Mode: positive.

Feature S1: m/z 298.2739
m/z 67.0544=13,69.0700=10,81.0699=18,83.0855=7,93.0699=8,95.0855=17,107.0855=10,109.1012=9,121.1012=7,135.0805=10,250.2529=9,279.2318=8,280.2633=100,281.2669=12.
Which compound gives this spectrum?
The ion is C18H36NO2+. Retention time: 5.8 min.
Assigned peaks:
67.0544: C5H7+
69.0700: C5H9+
81.0699: C6H9+
83.0855: C6H11+
93.0699: C7H9+
95.0855: C7H11+
107.0855: C8H11+ loss of C10H25NO2
109.1012: C8H13+ loss of C10H23NO2
121.1012: C9H13+ loss of C9H23NO2
135.0805: C9H11O+ loss of C9H25NO
250.2529: C17H32N+ loss of CH4O2
280.2633: C18H34NO+ loss of H2O

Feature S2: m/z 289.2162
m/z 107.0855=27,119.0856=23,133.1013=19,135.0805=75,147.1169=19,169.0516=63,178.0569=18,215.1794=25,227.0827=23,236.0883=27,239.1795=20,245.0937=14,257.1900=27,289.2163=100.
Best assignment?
The ion is C19H29O2+. Retention time: 5.7 min.
Assigned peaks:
107.0855: C8H11+ loss of C11H18O2
119.0856: C9H11+ loss of C10H18O2
133.1013: C10H13+ loss of C9H16O2
135.0805: C9H11O+ loss of C10H18O
147.1169: C11H15+ loss of C8H14O2
215.1794: C16H23+ loss of C3H6O2
239.1795: C18H23+ loss of CH6O2
257.1900: C18H25O+ loss of CH4O
289.2163: C19H29O2+ (precursor)

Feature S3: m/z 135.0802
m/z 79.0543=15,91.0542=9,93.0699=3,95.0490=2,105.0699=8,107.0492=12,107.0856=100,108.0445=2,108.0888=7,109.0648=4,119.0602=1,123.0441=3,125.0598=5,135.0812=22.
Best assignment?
The ion is C9H11O+. Retention time: 5.7 min.
Assigned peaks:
79.0543: C6H7+ loss of C3H4O
91.0542: C7H7+ loss of C2H4O
105.0699: C8H9+ loss of CH2O
107.0492: C7H7O+ loss of C2H4
107.0856: C8H11+ loss of CO
109.0648: C7H9O+ loss of C2H2
135.0812: C9H11O+ (precursor)

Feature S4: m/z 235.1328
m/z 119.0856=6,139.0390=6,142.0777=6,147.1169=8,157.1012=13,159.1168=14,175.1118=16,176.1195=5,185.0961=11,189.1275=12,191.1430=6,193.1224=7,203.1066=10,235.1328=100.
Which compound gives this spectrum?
The ion is C14H19O3+. Likely class: Pyrans. Retention time: 5.8 min.
Assigned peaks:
119.0856: C9H11+ loss of C5H8O3
139.0390: C7H7O3+ loss of C7H12
142.0777: C11H10+•
147.1169: C11H15+ loss of C3H4O3
157.1012: C12H13+ loss of C2H6O3
159.1168: C12H15+ loss of C2H4O3
175.1118: C12H15O+ loss of C2H4O2
176.1195: C12H16O+•
185.0961: C13H13O+ loss of CH6O2
189.1275: C13H17O+ loss of CH2O2
191.1430: C13H19O+ loss of CO2
193.1224: C12H17O2+ loss of C2H2O
203.1066: C13H15O2+ loss of CH4O
235.1328: C14H19O3+ (precursor)

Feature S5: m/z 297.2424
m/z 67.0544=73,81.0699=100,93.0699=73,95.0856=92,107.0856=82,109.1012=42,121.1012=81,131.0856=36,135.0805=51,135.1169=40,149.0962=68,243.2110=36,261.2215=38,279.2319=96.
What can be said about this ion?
The ion is C18H33O3+. Retention time: 5.7 min.
Assigned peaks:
67.0544: C5H7+
81.0699: C6H9+
93.0699: C7H9+
95.0856: C7H11+
107.0856: C8H11+ loss of C10H22O3
109.1012: C8H13+ loss of C10H20O3
121.1012: C9H13+ loss of C9H20O3
131.0856: C10H11+ loss of C8H22O3
135.0805: C9H11O+ loss of C9H22O2
135.1169: C10H15+ loss of C8H18O3
149.0962: C10H13O+ loss of C8H20O2
243.2110: C18H27+ loss of 3 H2O
261.2215: C18H29O+ loss of 2 H2O
279.2319: C18H31O2+ loss of H2O

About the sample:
Sample origin: Alternaria
Acquired on: Q Exactive
Material: fungal culture extract
Extract: ethyl acetate
Method: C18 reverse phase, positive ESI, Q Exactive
Time: 3 weeks
Dataset: Chemical and Genetic Fungal Diversity
Repository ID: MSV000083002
